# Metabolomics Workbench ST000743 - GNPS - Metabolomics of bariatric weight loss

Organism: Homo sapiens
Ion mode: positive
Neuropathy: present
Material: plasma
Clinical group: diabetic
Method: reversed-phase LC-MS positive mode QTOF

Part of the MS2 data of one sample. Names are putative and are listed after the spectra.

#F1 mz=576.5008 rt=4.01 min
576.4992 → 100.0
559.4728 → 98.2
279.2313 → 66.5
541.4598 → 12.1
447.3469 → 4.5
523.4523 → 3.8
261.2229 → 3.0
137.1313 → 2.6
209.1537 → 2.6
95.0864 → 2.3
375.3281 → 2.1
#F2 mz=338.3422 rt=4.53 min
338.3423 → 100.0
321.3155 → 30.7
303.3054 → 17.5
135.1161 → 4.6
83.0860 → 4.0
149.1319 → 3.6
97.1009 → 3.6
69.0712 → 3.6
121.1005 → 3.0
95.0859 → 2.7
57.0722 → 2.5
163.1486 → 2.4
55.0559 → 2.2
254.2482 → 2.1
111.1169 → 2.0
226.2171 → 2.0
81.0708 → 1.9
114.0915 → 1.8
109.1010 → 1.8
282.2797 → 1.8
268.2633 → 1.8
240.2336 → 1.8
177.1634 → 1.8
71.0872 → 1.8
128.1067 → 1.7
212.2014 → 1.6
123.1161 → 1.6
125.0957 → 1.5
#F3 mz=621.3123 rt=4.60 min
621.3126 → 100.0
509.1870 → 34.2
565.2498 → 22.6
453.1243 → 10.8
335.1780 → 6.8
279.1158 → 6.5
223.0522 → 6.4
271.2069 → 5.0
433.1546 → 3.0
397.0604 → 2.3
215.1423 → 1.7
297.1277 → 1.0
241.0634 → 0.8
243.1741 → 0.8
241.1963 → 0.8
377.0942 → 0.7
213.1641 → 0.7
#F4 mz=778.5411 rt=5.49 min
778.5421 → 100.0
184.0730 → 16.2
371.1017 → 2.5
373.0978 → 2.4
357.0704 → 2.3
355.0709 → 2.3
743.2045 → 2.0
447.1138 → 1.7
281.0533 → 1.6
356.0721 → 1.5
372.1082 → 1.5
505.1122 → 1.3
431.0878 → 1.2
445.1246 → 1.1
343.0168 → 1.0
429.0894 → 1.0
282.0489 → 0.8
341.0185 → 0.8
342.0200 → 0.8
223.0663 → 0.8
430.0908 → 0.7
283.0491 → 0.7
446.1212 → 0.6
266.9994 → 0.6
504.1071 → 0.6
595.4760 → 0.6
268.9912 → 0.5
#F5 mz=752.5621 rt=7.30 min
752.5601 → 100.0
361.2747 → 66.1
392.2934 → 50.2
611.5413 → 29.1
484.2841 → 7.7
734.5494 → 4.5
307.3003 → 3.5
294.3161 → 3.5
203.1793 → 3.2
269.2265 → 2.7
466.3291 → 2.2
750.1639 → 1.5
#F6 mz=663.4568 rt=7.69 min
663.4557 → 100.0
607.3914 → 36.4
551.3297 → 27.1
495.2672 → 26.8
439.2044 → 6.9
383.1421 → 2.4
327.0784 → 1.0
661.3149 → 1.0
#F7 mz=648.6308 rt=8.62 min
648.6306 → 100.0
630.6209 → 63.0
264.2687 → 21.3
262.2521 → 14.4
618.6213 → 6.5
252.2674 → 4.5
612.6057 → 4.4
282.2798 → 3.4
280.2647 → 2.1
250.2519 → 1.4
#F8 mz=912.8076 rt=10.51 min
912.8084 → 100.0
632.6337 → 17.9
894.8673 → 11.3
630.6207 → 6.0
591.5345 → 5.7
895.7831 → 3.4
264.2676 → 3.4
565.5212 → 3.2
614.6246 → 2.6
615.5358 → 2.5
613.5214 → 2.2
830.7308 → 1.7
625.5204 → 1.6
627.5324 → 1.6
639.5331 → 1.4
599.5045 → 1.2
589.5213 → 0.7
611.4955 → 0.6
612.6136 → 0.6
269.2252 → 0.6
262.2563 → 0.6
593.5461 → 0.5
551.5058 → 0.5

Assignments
F1 (576.5008): Likely formula C36H62O4 ([M+NH4]+, ion C36H66NO4+). Likely class: Fatty Acyls.
F2 (338.3422): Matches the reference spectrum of FA 22:1 amide: C22H43NO, ion [M+H]+. The chain is known only by its carbons and double bonds.
F3 (621.3123): Main product ions: 565.2498 C29H43O7P2+, 509.1870 C25H35O7P2+, 453.1243 C21H27O7P2+, 433.1546 C19H31O7P2+, 271.2069 C19H27O+, 223.0522 C11H12O3P+. Likely formula C33H50O7P2 ([M+H]+, ion C33H51O7P2+). Likely class: Benzene and substituted derivatives. Estimated probability 0.94.
Structure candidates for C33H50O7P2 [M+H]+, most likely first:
CC(C)(C)c1ccc(OP2OCC3(CO2)COP(=O)(Oc2ccc(C(C)(C)C)cc2C(C)(C)C)OC3)c(C(C)(C)C)c1 (30%)
CC(C)(C)c1ccc(OP2(=O)OCC3(CO2)COP(=O)(c2ccc(C(C)(C)C)cc2C(C)(C)C)OC3)c(C(C)(C)C)c1 (in silico) (4%)
something else (66%)
F4 (778.5411): Assigned ions: 371.1017 C20H20O5P+, 355.0709 C19H16O5P+, 184.0730 C5H15NO4P+. [M+H]+ of PC 36:6, C44H76NO8P (rule-based lipid annotation).
F5 (752.5621): Lipid PE O-38:5 (C43H78NO7P, [M+H]+); chains and positions are not fixed.
F6 (663.4568): Losses: C4H8 (butene) to 607.3914. Tris(2,4-di-tert-butylphenyl)phosphate, C42H63O4P, [M+H]+, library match (level 2). SMILES CC(C)(C)c1ccc(OP(=O)(Oc2ccc(C(C)(C)C)cc2C(C)(C)C)Oc2ccc(C(C)(C)C)cc2C(C)(C)C)c(C(C)(C)C)c1. (Organic acids and derivatives / Organic phosphoric acids and derivatives)
F7 (648.6308): Level 3: Cer 42:2;O2 | C42H81NO3 | [M+H]+.
F8 (912.8076): The ion is best explained as C58H106NO6+.
